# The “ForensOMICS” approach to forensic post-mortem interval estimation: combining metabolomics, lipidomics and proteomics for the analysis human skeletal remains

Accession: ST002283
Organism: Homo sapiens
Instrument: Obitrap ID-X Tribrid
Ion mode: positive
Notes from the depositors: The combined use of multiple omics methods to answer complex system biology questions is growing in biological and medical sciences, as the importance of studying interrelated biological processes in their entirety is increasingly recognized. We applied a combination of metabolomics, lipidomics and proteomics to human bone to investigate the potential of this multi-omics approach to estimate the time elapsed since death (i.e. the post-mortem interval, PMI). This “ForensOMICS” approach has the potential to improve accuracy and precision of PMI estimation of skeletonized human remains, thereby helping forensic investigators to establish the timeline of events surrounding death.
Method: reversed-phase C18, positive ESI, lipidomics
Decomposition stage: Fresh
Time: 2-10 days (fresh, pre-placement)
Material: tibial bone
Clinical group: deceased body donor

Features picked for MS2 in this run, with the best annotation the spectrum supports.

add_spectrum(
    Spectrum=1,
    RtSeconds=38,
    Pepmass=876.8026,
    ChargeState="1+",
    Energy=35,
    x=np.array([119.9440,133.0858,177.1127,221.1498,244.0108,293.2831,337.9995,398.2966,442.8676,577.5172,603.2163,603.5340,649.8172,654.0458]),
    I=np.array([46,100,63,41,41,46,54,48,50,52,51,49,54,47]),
    assignment=["","","","","","C20H37O+","","","","C37H69O4+","","C39H71O4+","",""]
)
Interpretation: Level 3: TG 52:2 | C55H102O6 | [M+NH4]+.

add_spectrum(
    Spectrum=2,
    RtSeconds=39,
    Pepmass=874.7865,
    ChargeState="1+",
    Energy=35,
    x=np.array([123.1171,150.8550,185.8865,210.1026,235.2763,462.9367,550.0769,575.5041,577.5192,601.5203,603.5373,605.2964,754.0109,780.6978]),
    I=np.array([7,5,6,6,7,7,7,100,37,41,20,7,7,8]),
    assignment=["C9H15+","","","","","","","C37H67O4+","C37H69O4+","C39H69O4+","C39H71O4+","","",""]
)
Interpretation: [M+NH4]+ of TG 52:3, C55H100O6 (rule-based lipid annotation). Only the total of carbons and double bonds is known.

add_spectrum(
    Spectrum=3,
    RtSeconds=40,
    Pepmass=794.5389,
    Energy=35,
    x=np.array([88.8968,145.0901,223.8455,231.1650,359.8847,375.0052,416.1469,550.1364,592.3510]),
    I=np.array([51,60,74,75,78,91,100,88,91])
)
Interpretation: Unassigned.

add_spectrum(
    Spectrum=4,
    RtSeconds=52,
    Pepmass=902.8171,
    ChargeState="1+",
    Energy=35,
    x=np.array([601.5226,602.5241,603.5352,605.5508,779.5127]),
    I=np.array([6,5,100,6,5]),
    assignment=["","","C39H71O4+","C39H73O4+",""]
)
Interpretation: triacylglycerol; TG 54:3; C57H104O6; [M+NH4]+.

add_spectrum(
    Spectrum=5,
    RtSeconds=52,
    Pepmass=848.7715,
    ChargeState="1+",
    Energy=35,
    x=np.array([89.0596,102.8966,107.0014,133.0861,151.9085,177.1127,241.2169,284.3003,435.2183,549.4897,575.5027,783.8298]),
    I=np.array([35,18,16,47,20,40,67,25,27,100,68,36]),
    assignment=["","","","","","","C15H29O2+","","","C35H65O4+","C37H67O4+",""]
)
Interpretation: Likely formula C53H98O6 ([M+NH4]+, ion C53H102NO6+).

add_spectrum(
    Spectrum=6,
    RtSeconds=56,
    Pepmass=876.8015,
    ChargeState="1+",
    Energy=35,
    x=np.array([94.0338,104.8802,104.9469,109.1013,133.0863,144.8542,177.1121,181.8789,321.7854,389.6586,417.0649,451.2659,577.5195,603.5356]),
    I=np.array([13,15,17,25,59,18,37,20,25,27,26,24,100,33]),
    assignment=["","","","C8H13+","","","","","","","","","C37H69O4+","C39H71O4+"]
)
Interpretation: Composition C55H106NO6+; not identified further. Class: Glycerolipids.

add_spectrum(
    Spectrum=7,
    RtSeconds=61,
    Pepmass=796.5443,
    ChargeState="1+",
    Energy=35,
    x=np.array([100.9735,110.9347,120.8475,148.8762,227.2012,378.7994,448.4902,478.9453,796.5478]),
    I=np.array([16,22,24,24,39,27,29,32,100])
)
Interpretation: Unknown.

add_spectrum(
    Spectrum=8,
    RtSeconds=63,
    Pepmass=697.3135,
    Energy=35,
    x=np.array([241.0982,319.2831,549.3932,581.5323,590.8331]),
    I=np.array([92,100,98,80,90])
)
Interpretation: No annotation.

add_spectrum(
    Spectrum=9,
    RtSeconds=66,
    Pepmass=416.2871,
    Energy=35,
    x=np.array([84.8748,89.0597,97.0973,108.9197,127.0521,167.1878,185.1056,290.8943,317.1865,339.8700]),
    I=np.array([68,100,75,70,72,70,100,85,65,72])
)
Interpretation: No annotation.

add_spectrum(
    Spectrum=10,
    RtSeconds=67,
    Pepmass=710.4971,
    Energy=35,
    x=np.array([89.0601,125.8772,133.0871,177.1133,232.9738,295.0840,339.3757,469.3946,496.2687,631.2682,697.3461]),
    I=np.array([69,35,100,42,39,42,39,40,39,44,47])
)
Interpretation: Not annotated.

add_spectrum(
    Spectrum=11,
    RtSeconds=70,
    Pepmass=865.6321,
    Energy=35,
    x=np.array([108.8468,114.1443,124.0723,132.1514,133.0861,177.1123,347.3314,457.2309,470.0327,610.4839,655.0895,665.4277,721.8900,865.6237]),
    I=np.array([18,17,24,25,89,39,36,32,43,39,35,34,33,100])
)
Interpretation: Not annotated.

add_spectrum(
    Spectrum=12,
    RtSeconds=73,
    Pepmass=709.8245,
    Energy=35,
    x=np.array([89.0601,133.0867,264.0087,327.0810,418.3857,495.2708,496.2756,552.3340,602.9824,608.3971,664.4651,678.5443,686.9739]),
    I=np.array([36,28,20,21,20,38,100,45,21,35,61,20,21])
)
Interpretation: Unknown.

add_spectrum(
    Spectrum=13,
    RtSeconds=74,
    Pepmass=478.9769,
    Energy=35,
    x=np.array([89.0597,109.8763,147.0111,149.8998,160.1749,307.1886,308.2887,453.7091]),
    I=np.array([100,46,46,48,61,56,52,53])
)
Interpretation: Unknown.

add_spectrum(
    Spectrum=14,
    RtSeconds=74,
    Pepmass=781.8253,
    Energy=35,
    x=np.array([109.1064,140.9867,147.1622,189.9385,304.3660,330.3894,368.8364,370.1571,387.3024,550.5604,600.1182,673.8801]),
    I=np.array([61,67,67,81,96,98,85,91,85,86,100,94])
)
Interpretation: No annotation.

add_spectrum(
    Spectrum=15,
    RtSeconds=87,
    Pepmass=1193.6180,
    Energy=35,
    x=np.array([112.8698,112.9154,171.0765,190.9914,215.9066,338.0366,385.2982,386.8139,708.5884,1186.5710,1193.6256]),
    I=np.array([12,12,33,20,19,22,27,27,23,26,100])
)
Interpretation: No annotation.

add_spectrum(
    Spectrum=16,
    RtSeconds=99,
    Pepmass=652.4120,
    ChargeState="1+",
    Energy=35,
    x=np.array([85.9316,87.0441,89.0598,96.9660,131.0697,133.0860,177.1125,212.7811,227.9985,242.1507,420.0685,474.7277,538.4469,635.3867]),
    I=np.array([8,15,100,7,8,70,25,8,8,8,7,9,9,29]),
    assignment=["","C4H7O2+","C4H9O2+","","C6H11O3+","","C8H17O4+","","","","","","","C28H59O15+ (NH3 lost)"]
)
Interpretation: [M+NH4]+ of C28H58O15. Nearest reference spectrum HO-PEG14-OH, OCCOCCOCCOCCOCCOCCOCCOCCOCCOCCOCCOCCOCCOCCO; the fit is partial, so an isomer is as likely.

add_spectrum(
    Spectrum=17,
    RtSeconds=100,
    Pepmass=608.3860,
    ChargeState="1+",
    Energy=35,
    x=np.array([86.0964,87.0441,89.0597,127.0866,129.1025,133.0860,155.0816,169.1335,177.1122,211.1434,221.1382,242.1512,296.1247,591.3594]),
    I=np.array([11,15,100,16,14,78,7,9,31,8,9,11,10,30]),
    assignment=["","C4H7O2+","C4H9O2+","","","","","","C8H17O4+","","C10H21O5+","","","C26H55O14+ (NH3 lost)"]
)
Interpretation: Composition C26H58NO14+; not identified further. Class: Organooxygen compounds.

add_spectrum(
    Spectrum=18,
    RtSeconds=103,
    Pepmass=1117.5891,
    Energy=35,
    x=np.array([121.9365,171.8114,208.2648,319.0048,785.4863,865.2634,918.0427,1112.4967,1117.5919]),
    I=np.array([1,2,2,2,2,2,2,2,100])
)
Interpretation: Not annotated.

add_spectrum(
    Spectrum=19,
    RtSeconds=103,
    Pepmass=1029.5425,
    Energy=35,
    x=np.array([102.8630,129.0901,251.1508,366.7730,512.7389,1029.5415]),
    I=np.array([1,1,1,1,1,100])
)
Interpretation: No annotation.

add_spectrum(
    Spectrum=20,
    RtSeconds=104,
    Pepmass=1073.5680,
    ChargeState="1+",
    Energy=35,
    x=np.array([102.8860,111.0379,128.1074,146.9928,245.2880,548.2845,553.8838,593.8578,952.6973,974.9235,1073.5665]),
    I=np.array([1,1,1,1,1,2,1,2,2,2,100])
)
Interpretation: No annotation.

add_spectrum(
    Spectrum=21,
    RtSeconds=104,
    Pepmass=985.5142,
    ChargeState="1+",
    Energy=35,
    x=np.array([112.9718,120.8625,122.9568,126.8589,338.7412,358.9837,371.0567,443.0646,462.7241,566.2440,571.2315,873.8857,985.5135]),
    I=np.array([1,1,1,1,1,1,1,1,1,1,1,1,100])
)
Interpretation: No annotation.

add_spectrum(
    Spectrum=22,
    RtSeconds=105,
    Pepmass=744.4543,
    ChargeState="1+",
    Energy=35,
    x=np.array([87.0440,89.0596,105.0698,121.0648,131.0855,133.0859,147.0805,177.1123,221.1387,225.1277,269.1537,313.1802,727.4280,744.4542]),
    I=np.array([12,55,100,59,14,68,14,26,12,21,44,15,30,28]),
    assignment=["C4H7O2+","C4H9O2+","C8H9+","C8H9O+","C10H11+","","C10H11O+","C8H17O4+","C10H21O5+","C16H17O+","C18H21O2+","C20H25O3+","C38H63O13+ (NH3 lost)","precursor"]
)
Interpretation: Likely formula C38H62O13 ([M+NH4]+, ion C38H66NO13+).

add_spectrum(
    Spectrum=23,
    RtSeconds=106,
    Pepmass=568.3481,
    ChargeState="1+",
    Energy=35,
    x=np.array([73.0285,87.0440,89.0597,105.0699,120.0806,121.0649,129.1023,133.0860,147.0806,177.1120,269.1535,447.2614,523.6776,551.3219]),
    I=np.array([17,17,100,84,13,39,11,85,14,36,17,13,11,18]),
    assignment=["C3H5O2+","C4H7O2+","C4H9O2+","C8H9+","","C8H9O+","","","C10H11O+","C8H17O4+","C18H21O2+","C25H37NO6+•","","C30H47O9+ (NH3 lost)"]
)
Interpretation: Likely formula C30H46O9 ([M+NH4]+, ion C30H50NO9+).
Structure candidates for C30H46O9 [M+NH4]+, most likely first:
CC(c1ccccc1)c1ccc(OCCOCCOCCOCCOCCOCCOCCOCCO)cc1 (in silico), p=0.17
other, p=0.83

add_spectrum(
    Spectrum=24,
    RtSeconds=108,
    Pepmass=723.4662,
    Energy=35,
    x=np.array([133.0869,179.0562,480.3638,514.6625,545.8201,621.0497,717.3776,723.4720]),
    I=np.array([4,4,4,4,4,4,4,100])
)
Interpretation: No annotation.

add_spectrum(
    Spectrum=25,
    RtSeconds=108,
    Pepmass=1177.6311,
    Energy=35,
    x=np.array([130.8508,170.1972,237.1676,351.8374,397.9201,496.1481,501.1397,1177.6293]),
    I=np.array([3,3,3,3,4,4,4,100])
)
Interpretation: Unknown.

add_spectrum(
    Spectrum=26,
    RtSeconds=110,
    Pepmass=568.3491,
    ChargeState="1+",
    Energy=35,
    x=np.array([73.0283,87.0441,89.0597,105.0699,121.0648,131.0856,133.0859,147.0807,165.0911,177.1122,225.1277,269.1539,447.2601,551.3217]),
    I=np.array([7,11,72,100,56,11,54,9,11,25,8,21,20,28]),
    assignment=["C3H5O2+","C4H7O2+","C4H9O2+","C8H9+","C8H9O+","C10H11+","","C10H11O+","C10H13O2+","C8H17O4+","C16H17O+","C18H21O2+","C22H39O9+ (C8H11N lost)","C30H47O9+ (NH3 lost)"]
)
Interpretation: Likely formula C30H46O9 ([M+NH4]+, ion C30H50NO9+).
Structure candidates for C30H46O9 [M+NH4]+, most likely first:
CC(c1ccccc1)c1ccc(OCCOCCOCCOCCOCCOCCOCCOCCO)cc1 (in silico), p=0.10
other, p=0.90

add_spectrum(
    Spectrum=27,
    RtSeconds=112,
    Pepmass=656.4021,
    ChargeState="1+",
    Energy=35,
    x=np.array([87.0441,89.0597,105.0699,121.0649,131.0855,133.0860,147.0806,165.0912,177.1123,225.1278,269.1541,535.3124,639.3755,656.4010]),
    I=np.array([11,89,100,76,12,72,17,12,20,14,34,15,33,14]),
    assignment=["C4H7O2+","C4H9O2+","C8H9+","C8H9O+","C10H11+","","C10H11O+","C10H13O2+","C8H17O4+","C16H17O+","C18H21O2+","C26H47O11+ (C8H11N lost)","C34H55O11+ (NH3 lost)","precursor"]
)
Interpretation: Likely formula C34H54O11 ([M+NH4]+, ion C34H58NO11+).
Structure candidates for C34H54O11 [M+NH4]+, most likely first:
CC(c1ccccc1)c1ccc(OCCOCCOCCOCCOCCOCCOCCOCCOCCOCCO)cc1 (in silico), p=0.08
CC(c1ccccc1)c1ccccc1OCCOCCOCCOCCOCCOCCOCCOCCOCCOCCO (in silico), p=0.03
other, p=0.89

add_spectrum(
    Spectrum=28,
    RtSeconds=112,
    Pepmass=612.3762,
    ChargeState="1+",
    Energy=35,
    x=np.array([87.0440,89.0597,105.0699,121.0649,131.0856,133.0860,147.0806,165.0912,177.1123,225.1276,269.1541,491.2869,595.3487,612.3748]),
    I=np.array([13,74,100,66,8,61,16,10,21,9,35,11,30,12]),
    assignment=["C4H7O2+","C4H9O2+","C8H9+","C8H9O+","C10H11+","","C10H11O+","C10H13O2+","C8H17O4+","C16H17O+","C18H21O2+","C24H43O10+ (C8H11N lost)","C32H51O10+ (NH3 lost)","precursor"]
)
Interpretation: Likely formula C32H50O10 ([M+NH4]+, ion C32H54NO10+).
Structure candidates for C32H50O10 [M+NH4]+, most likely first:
CC(c1ccccc1)c1ccc(OCCOCCOCCOCCOCCOCCOCCOCCOCCO)cc1 (in silico), p=0.09
OCCOCCOCCOCCOCCOCCOCCOCCOCCOc1ccccc1CCc1ccccc1 (in silico), p=0.03
other, p=0.88

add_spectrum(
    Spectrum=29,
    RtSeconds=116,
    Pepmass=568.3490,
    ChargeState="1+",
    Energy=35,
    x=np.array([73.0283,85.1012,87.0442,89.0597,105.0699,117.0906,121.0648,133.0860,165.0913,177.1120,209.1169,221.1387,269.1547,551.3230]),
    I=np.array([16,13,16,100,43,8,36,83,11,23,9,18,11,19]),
    assignment=["C3H5O2+","C6H13+","C4H7O2+","C4H9O2+","C8H9+","C6H13O2+","C8H9O+","","C10H13O2+","C8H17O4+","C12H17O3+","C10H21O5+","C18H21O2+","C30H47O9+ (NH3 lost)"]
)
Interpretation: Likely formula C30H46O9 ([M+NH4]+, ion C30H50NO9+).
Structure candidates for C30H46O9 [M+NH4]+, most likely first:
CC(c1ccccc1)c1ccc(OCCOCCOCCOCCOCCOCCOCCOCCO)cc1 (in silico), p=0.17
other, p=0.83

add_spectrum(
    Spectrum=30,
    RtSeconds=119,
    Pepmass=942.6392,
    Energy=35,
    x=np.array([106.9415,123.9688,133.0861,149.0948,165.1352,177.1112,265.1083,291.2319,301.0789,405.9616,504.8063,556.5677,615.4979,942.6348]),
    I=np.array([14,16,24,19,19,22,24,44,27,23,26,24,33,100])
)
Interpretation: Not annotated.
